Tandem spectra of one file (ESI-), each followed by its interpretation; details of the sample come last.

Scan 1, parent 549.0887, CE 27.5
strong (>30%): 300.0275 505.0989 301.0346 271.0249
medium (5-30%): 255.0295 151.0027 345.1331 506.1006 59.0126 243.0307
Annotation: Ion C24H21O15-, likely [M-H]- of C24H22O15; structure open. Likely class: Flavonoids.
Candidates for C24H22O15 [M-H]-, with the chance of each: Quercetin 3-O-malonylglucoside, O=C(O)CC(=O)OCC1OC(Oc2c(-c3ccc(O)c(O)c3)oc3cc(O)cc(O)c3c2=O)C(O)C(O)C1O (30%); O=C(O)CC(=O)OC1C(Oc2c(-c3ccc(O)c(O)c3)oc3cc(O)cc(O)c3c2=O)OC(CO)C(O)C1O (8%); O=C(O)CC(=O)OC1C(O)C(CO)OC(Oc2c(-c3ccc(O)c(O)c3)oc3cc(O)cc(O)c3c2=O)C1O (6%); other (56%)
Peaks: 505.0989 = C23H21O13- (loss of CO2); 301.0346 = C15H9O7-; 300.0275 = C15H8O7-•; 243.0307 = C13H7O5-

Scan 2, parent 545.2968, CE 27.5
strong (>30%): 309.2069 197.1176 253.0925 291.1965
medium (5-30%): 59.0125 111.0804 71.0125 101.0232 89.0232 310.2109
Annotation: Ion formula C27H45O11-; adduct and structure open.
Peaks: 309.2069 = C18H29O4-; 291.1965 = C18H27O3-; 253.0925 = C9H17O8-; 197.1176 = C11H17O3-

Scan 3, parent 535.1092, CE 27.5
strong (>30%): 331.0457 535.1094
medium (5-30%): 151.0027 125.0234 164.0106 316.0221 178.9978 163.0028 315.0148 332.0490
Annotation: Ion C24H23O14-, likely [M-H]- of C24H24O14; structure open. Likely class: Flavonoids.
Peaks: 535.1094 = C24H23O14- precursor; 331.0457 = C16H11O8-; 316.0221 = C15H8O8-•; 125.0234 = C6H5O3-

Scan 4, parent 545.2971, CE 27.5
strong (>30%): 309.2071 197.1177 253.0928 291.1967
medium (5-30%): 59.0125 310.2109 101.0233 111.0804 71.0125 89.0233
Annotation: Ion formula C27H45O11-; adduct and structure open.
Peaks: 309.2071 = C18H29O4-; 291.1967 = C18H27O3-; 253.0928 = C9H17O8-; 197.1177 = C11H17O3-

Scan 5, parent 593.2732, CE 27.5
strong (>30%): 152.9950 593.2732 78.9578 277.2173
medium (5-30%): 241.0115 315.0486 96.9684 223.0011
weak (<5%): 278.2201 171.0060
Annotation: Lipid: LPI 18:3 (C27H47O12P, [M-H]-).
Peaks: 593.2732 = C27H46O12P- precursor; 315.0486 = C9H16O10P-; 277.2173 = C18H29O2-; 241.0115 = C6H10O8P-; 223.0011 = C6H8O7P-; 152.9950 = C3H6O5P-

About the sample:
Species named by the depositors: Dioscorea bulbifera
MS platform: Q Exactive
Data set: Reference metabolome of Dioscorea bulbifera, several tissues, redundant spectra removed
